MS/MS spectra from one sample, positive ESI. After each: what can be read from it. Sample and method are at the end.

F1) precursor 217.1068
83.0497:16[C5H7O+] 87.0445:4 89.0601:9[C4H9O2+] 101.0600:13[C5H9O2+] 111.0443:51[C6H7O2+] 112.0476:4 127.0754:6[C7H11O2+ (loss of C3H6O3)] 129.0546:25[C6H9O3+ (loss of C4H8O2)] 155.0701:100 156.0736:11 173.0807:77 174.0841:8 199.0962:10[C10H15O4+ (loss of H2O)] 217.1068:65[C10H17O5+ (precursor)]
-> Ion formula C10H17O5+; adduct and structure open. Possibly formed in the source. tR 8 s.

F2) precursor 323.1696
83.0505:4 89.0601:4[C4H9O2+] 101.0600:5[C5H9O2+] 111.0442:27[C6H7O2+] 129.0546:9[C6H9O3+] 155.0701:47 156.0736:5 173.0807:62 174.0844:5 199.0963:8 217.1068:100[C10H17O5+] 218.1102:13 261.1329:6[C12H21O6+ (loss of C2H6O2)]
-> Ion formula C14H27O8+; adduct and structure open. Class: Fatty Acyls. tR 9 s.

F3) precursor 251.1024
87.0446:42[C4H7O2+] 89.0610:39[C4H9O2+] 103.0757:80[C5H11O2+] 104.1081:21 111.0452:14[C6H7O2+] 121.0771:9[C7H9N2+] 133.0877:27 147.0571:9[C8H7N2O+] 149.0720:11[C8H9N2O+] 173.0826:22 175.0502:53[C9H7N2O2+ (loss of C3H8O2)] 193.0606:77[C9H9N2O3+ (loss of C3H6O)] 217.1083:10 251.1022:100[C12H15N2O4+ (precursor)]
-> Formula only (level 4): C12H14N2O4, [M+H]+. tR 12 s.

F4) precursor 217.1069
83.0496:17[C5H7O+] 89.0602:10[C4H9O2+] 101.0600:15[C5H9O2+] 111.0443:54[C6H7O2+] 112.0475:4 127.0752:6[C7H11O2+ (loss of C3H6O3)] 129.0546:24[C6H9O3+ (loss of C4H8O2)] 155.0701:100 156.0736:11 173.0807:76 174.0841:8 194.9433:15 199.0961:9[C10H15O4+ (loss of H2O)] 217.1066:73[C10H17O5+ (precursor)]
-> Ion formula C10H17O5+; adduct and structure open. tR 14 s.

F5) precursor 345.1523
155.0723:17 173.0830:8 217.1089:2[C10H17O5+] 266.8760:2 281.8518:2 297.2500:2 308.9576:2 322.8683:8 345.1514:100[C14H26NaO8+ (precursor)]
-> Likely formula C14H26O8 ([M+Na]+, ion C14H26NaO8+). Class: Fatty Acyls. Another ion of the same compound would help confirm this. tR 14 s.

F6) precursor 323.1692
83.0505:4[C5H7O+] 89.0612:4[C4H9O2+] 101.0611:5[C5H9O2+] 111.0443:27[C6H7O2+] 112.0488:3 129.0562:10[C6H9O3+] 155.0701:48 156.0759:4 173.0807:60 174.0841:7 199.0968:7 217.1068:100[C10H17O5+] 218.1134:11 261.1335:9[C12H21O6+ (loss of C2H6O2)]
-> Ion formula C14H27O8+; adduct and structure open. Class: Fatty Acyls. tR 14 s.

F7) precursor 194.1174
89.0602:13 107.0494:4[C7H7O+ (loss of C4H9NO)] 109.9602:4 133.0877:4 135.0439:51[C8H7O2+ (loss of C3H9N)] 136.0491:6 141.9721:3 142.9783:4 149.9634:4 170.9728:9 172.9547:4 188.9245:9 190.9651:3 194.1174:100[C11H16NO2+ (precursor)]
-> Ion formula C11H16NO2+; adduct and structure open. tR 16 s.

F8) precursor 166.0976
84.9601:25 96.0811:11[C6H10N+ (loss of C2H2N2O)] 102.9705:7 106.0653:6[C7H8N+ (loss of CH4N2O)] 120.9809:5 121.0761:10[C7H9N2+ (loss of CH3NO)] 122.0964:8 123.0917:6[C7H11N2+ (loss of HNCO)] 124.0757:8[C7H10NO+ (loss of CH2N2)] 125.1073:8 139.0863:5[C7H11N2O+ (loss of HCN)] 149.0708:100[C8H9N2O+ (loss of NH3)] 150.0744:11 166.0975:15[C8H12N3O+ (precursor)]
-> Likely formula C8H11N3O ([M+H]+, ion C8H12N3O+). tR 20 s.
Chance of each structure for C8H11N3O [M+H]+: (3-amino-4-methylphenyl)urea, Cc1ccc(NC(N)=O)cc1N, p=17%; (5-amino-2-methylphenyl)urea, Cc1ccc(N)cc1NC(N)=O, p=3%; not listed, p=80%

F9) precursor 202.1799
84.0814:1[C5H10N+ tetrahydropyridinium (piperidine type)] 85.0288:2 85.0652:3[C5H9O+] 102.0916:44[C5H12NO+] 103.0950:3 114.0916:5 123.1167:2[C9H15+ (loss of C2H9NO2)] 128.9509:1 146.1174:2[C7H16NO2+ (loss of C4H8)] 185.0703:3 202.1799:100[C11H24NO2+ (precursor)]
-> Neutral formula C11H23NO2 ([M+H]+); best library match 4-Hydroxy-1-(2-hydroxyethyl)-2,2,6,6-tetramethylpiperidine, SMILES CC1(C)CC(O)CC(C)(C)N1CCO. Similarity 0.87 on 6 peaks. tR 26 s.

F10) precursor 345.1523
89.0809:2 111.0451:3[C6H7O2+] 112.9088:2 121.1058:2 155.0702:14 173.0827:8 217.1102:3 229.2778:2 290.9449:2 345.1517:100[C14H26NaO8+ (precursor)]
-> Ion formula C14H26NaO8+; adduct and structure open. Class: Fatty Acyls. Another ion of the same compound would help confirm this. tR 27 s.

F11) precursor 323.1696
83.0502:3 89.0610:4[C4H9O2+] 101.0611:6[C5H9O2+] 111.0443:27[C6H7O2+] 129.0547:13[C6H9O3+] 155.0701:46 156.0757:5 173.0807:64 174.0863:5 199.0994:8 217.1068:100[C10H17O5+] 218.1106:16 261.1375:6
-> Ion formula C14H27O8+; adduct and structure open. Class: Fatty Acyls. tR 28 s.

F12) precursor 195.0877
89.0602:7 116.9663:12 130.9818:13 135.0455:10 135.0568:25[C7H7N2O+ (loss of CH4N2O)] 144.9973:29 154.9817:3 161.0344:10 172.9527:8 172.9922:33 178.0609:100[C8H8N3O2+ (loss of NH3)] 179.0667:12 190.9635:4 195.0897:4[C8H11N4O2+ (precursor)]
-> Ion formula C8H11N4O2+; adduct and structure open. tR 29 s.
Chance of each structure for C8H10N4O2 [M+H]+: [3-(carbamoylamino)phenyl]urea, NC(=O)Nc1cccc(NC(N)=O)c1, p=38%; 3-(2-carbamoylhydrazinyl)benzamide, NC(=O)NNc1cccc(C(N)=O)c1, p=4%; not listed, p=58%

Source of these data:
Organism or sample type: Homo sapiens
Instrument: Q Exactive
Preparation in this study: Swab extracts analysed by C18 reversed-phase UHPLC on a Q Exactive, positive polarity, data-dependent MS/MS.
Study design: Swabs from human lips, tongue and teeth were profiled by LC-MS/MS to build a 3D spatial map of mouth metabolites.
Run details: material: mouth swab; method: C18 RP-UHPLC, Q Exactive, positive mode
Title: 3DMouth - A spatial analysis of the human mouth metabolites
